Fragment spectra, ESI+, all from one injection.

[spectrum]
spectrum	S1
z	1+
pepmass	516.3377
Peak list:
117.055 <100> = C5H9O3+
131.070 <87> = C6H11O3+
89.060 <12> = C4H9O2+
133.086 <9> = C6H13O3+
145.086 <9> = C7H13O3+
161.081 <8> = C7H13O4+
175.097 <7> = C8H15O4+
87.045 <6> = C4H7O2+
117.091 <5> = C6H13O2+
103.076 <4>
Call: Likely formula C23H46O11 ([M+NH4]+, ion C23H50NO11+). (p = 0.98). Observed at 6.5 min.

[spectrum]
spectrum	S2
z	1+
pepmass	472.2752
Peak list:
117.055 <100> = C5H9O3+
131.070 <57> = C6H11O3+
101.060 <31> = C5H9O2+
103.039 <18> = C4H7O3+
161.081 <9> = C7H13O4+
89.060 <9> = C4H9O2+
175.096 <5> = C8H15O4+
133.086 <5> = C6H13O3+
87.045 <5> = C4H7O2+
145.086 <5> = C7H13O3+
Call: Likely formula C20H38O11 ([M+NH4]+, ion C20H42NO11+). Class: Carboxylic acids and derivatives. (p = 0.96). Observed at 6.0 min.
Ranked candidates for C20H38O11 [M+NH4]+: CCOC(=O)CCOCCOCCOCCOCCOCCOCCOCC(=O)OC (0.17) | COC(=O)CCOCCOCCOCCOCCOCCOCCOCCC(=O)OC (0.16) | CCOC(=O)COCCOCCOCCOCCOCCOCCOCC(=O)OCC (0.09) | other (0.58)

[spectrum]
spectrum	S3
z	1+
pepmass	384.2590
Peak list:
131.070 <100> = C6H11O3+
117.055 <85> = C5H9O3+
117.091 <30> = C6H13O2+
145.086 <14> = C7H13O3+
175.133 <11> = C9H19O3+
175.097 <7> = C8H15O4+
367.268 <5>
161.081 <4> = C7H13O4+
87.045 <4> = C4H7O2+
103.076 <4>
Call: Likely formula C17H34O8 ([M+NH4]+, ion C17H38NO8+). (p = 0.91). Observed at 6.1 min.

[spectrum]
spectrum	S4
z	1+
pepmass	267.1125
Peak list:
267.113 <100> = C16H15N2O2+ precursor
249.102 <26> = C16H13N2O+ (loss of H2O)
146.060 <20> = C9H8NO+
249.148 <3>
189.127 <3>
148.076 <3> = C9H10NO+
207.102 <2>
231.138 <2>
161.096 <2>
234.078 <2>
Call: Likely formula C16H14N2O2 ([M+H]+, ion C16H15N2O2+). (p = 0.85). Observed at 6.6 min.

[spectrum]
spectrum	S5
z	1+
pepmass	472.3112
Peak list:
131.070 <100> = C6H11O3+
117.055 <94> = C5H9O3+
145.086 <11> = C7H13O3+
89.060 <9> = C4H9O2+
175.096 <9> = C8H15O4+
161.081 <7> = C7H13O4+
87.045 <6> = C4H7O2+
133.086 <5> = C6H13O3+
103.076 <4> = C5H11O2+
147.101 <3>
Call: Likely formula C21H42O10 ([M+NH4]+, ion C21H46NO10+). (p = 0.98). Observed at 6.4 min.
Ranked candidates for C21H42O10 [M+NH4]+: COC(=O)CCOCCOCCOCCOCCOCCOCCOCCOC(C)C (0.25) | CCOCCOCCOCCOCCOCCOCCOCCOCCC(=O)OCC (0.12) | CCCOCCOCCOCCOCCOCCOCCOCCOCCC(=O)OC (0.03) | other (0.60)

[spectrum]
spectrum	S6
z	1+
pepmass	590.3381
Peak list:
117.055 <100> = C5H9O3+
131.070 <42> = C6H11O3+
89.060 <14> = C4H9O2+
161.081 <10> = C7H13O4+
133.086 <8> = C6H13O3+
87.045 <5> = C4H7O2+
175.097 <4>
103.076 <2>
Call: Likely formula C25H48O14 ([M+NH4]+, ion C25H52NO14+). (p = 0.98). Observed at 6.2 min.
Ranked candidates for C25H48O14 [M+NH4]+: CCOC(=O)COCCOCCOCCOCCOCCOCCOCCOCCOCCOCC(=O)OC (in silico) (0.15) | other (0.85)

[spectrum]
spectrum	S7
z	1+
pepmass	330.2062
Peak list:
330.206 <100> = C20H28NO3+ precursor
138.091 <27> = C8H12NO+
194.154 <26> = C12H20NO+
91.055 <15> = C7H7+
156.102 <8> = C8H14NO2+
110.097 <7> = C7H12N+
295.154 <5>
135.080 <4> = C9H11O+
98.060 <4> = C5H8NO+
122.097 <4> = C8H12N+
Call: The ion is C20H28NO3+. (p = 1.00). Observed at 6.5 min.
Ranked candidates for C20H28NO3 [M]+: CCCC[N+]1(C)C2CC(OC(=O)Cc3ccccc3)CC1C1OC12 (0.10) | CC(C)C[N+]1(C)C2CC(OC(=O)Cc3ccccc3)CC1C1OC12 (in silico) (0.06) | other (0.84)

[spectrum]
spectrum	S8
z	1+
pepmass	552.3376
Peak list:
534.327 <100> = C26H48NO10+ (loss of H2O)
202.107 <17> = C9H16NO4+
117.055 <17> = C5H9O3+
228.123 <12> = C11H18NO4+
552.344 <6> = C26H50NO11+ precursor
200.092 <5> = C9H14NO4+
244.118 <5> = C11H18NO5+
94.066 <4> = C6H8N+
115.076 <4>
97.065 <3>
Call: Likely formula C26H49NO11 ([M+H]+, ion C26H50NO11+). (p = 0.94). Observed at 6.5 min.

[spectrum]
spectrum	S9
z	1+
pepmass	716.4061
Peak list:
146.081 <100> = C6H12NO3+
716.407 <95> = C32H62NO16+ precursor
160.097 <17> = C7H14NO3+
190.107 <7> = C8H16NO4+
117.055 <6> = C5H9O3+
132.066 <6> = C5H10NO3+
644.385 <5> = C29H58NO14+ (loss of C3H4O2)
103.039 <5> = C4H7O3+
172.097 <5> = C8H14NO3+
87.045 <4> = C4H7O2+
Call: Formula only (level 4): ion C32H62NO16+; adduct uncertain. Observed at 6.5 min.

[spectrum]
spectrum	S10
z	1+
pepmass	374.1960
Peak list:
374.196 <100> = C21H28NO5+ precursor
135.080 <83> = C9H11O+
267.138 <31> = C18H19O2+
102.055 <28> = C4H8NO2+
146.081 <27> = C6H12NO3+
128.071 <16> = C6H10NO2+
86.061 <13> = C4H8NO+
107.049 <11> = C7H7O+
314.175 <6> = C19H24NO3+ (loss of C2H4O2)
240.123 <5> = C12H18NO4+
Call: Likely formula C21H27NO5 ([M+H]+, ion C21H28NO5+). (p = 0.99). Observed at 6.5 min.

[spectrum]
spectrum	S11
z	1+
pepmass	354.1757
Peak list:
171.101 <100> = C9H15O3+
157.086 <81> = C8H13O3+
113.096 <58> = C7H13O+
99.081 <42> = C6H11O+
81.070 <35> = C6H9+
145.086 <18> = C7H13O3+
85.065 <13> = C5H9O+
143.070 <7> = C7H11O3+
79.055 <7> = C6H7+
87.045 <7> = C4H7O2+
Call: The ion is C14H28NO9+. (p = 0.96). Observed at 6.5 min.

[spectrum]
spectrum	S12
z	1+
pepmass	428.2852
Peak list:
131.070 <100> = C6H11O3+
117.055 <57> = C5H9O3+
145.086 <16> = C7H13O3+
175.096 <8> = C8H15O4+
87.045 <6> = C4H7O2+
161.081 <5> = C7H13O4+
89.060 <5> = C4H9O2+
117.091 <5> = C6H13O2+
103.076 <3>
101.060 <2>
Call: Likely formula C19H38O9 ([M+NH4]+, ion C19H42NO9+). (p = 0.85). Observed at 6.2 min.
Ranked candidates for C19H38O9 [M+NH4]+: COC(=O)CCOCCOCCOCCOCCOCCOCCOC(C)C (0.18) | CCOCCOCCOCCOCCOCCOCCOCCC(=O)OCC (0.14) | other (0.68)

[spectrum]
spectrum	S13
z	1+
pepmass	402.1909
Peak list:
135.080 <100> = C9H11O+
384.181 <94> = C22H26NO5+ (loss of H2O)
156.065 <62> = C7H10NO3+
102.055 <22> = C4H8NO2+
117.055 <17> = C5H9O3+
265.122 <11> = C18H17O2+
107.049 <10> = C7H7O+
128.071 <8> = C6H10NO2+
103.039 <8> = C4H7O3+
149.023 <7> = C8H5O3+
Call: Likely formula C22H27NO6 ([M+H]+, ion C22H28NO6+). (p = 0.98). Observed at 6.3 min.

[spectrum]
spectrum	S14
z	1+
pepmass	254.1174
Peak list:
180.081 <100> = C13H10N+ (loss of C3H6O2)
254.117 <47> = C16H16NO2+ precursor
75.045 <13> = C3H7O2+
208.076 <4>
223.099 <3>
Call: The ion is C16H16NO2+. (p = 0.99). Observed at 6.1 min.

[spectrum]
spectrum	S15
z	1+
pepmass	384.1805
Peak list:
117.091 <100> = C6H13O2+
117.055 <82> = C5H9O3+
131.070 <50> = C6H11O3+
175.133 <40> = C9H19O3+
367.269 <23>
156.065 <18> = C7H10NO3+
233.174 <13>
145.086 <13> = C7H13O3+
135.080 <12> = C9H11O+
115.076 <12> = C6H11O2+
Call: The ion is C22H26NO5+. This ion alone may not settle the call. (p = 0.91). Observed at 6.3 min.

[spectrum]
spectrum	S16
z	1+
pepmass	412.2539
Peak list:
131.070 <100> = C6H11O3+
103.076 <14> = C5H11O2+
117.055 <12> = C5H9O3+
117.091 <5> = C6H13O2+
377.158 <5>
395.170 <3>
189.112 <3>
349.164 <2>
331.153 <2>
359.147 <2>
Call: Likely formula C18H34O9 ([M+NH4]+, ion C18H38NO9+). (p = 0.91). Observed at 6.4 min.

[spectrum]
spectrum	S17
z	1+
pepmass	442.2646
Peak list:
117.055 <100> = C5H9O3+
131.070 <66> = C6H11O3+
145.086 <44> = C7H13O3+
141.091 <16> = C8H13O2+
115.076 <14> = C6H11O2+
117.091 <13> = C6H13O2+
101.060 <9> = C5H9O2+
103.039 <8> = C4H7O3+
175.097 <8> = C8H15O4+
87.045 <8> = C4H7O2+
Call: Likely formula C19H36O10 ([M+NH4]+, ion C19H40NO10+). (p = 0.90). Observed at 6.6 min.

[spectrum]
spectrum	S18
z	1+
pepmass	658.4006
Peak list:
658.401 <100> = C30H60NO14+ precursor
160.097 <83> = C7H14NO3+
117.055 <21> = C5H9O3+
146.081 <8> = C6H12NO3+
204.123 <5> = C9H18NO4+
408.222 <5> = C18H34NO9+
186.112 <4> = C9H16NO3+
306.155 <4> = C13H24NO7+
248.113 <4> = C10H18NO6+
86.061 <4> = C4H8NO+
Call: The ion is C30H60NO14+. (p = 0.91). Observed at 6.4 min.

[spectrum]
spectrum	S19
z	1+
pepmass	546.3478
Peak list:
117.055 <100> = C5H9O3+
131.070 <65> = C6H11O3+
89.060 <15> = C4H9O2+
161.081 <10> = C7H13O4+
133.086 <8> = C6H13O3+
87.045 <7> = C4H7O2+
175.096 <6> = C8H15O4+
103.076 <3>
147.101 <2>
Call: Likely formula C24H48O12 ([M+NH4]+, ion C24H52NO12+). (p = 1.00). Observed at 6.0 min.
Ranked candidates for C24H48O12 [M+NH4]+: COC(=O)COCCOCCOCCOCCOCCOCCOCCOCCOCCOC(C)C (0.11) | CCOCCOCCOCCOCCOCCOCCOCCOCCOCCOCCC(=O)OC (0.08) | CCOC(=O)CCOCCOCCOCCOCCOCCOCCOCCOCCOCCOC (0.07) | other (0.74)

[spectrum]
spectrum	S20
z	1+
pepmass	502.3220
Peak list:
117.055 <100> = C5H9O3+
131.070 <77> = C6H11O3+
89.060 <23> = C4H9O2+
133.086 <13> = C6H13O3+
161.081 <9> = C7H13O4+
175.097 <7> = C8H15O4+
87.045 <7> = C4H7O2+
103.076 <5> = C5H11O2+
147.101 <5> = C7H15O3+
145.086 <4>
Call: Likely formula C22H44O11 ([M+NH4]+, ion C22H48NO11+). (p = 0.99). Observed at 6.0 min.
Ranked candidates for C22H44O11 [M+NH4]+: COC(=O)COCCOCCOCCOCCOCCOCCOCCOCCOC(C)C (0.23) | CCOCCOCCOCCOCCOCCOCCOCCOCCOCCC(=O)OC (0.18) | CCOC(=O)CCOCCOCCOCCOCCOCCOCCOCCOCCOC (0.09) | other (0.50)

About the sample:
Source given for the study: environmental samples
Acquired on: Q Exactive
Preparation in this study: Seawater solid-phase extraction on PPL cartridges, analysed by untargeted LC-MS/MS on a Q Exactive.
Extract: PPL solid-phase extraction
Material: coastal sea water DOM
Dataset: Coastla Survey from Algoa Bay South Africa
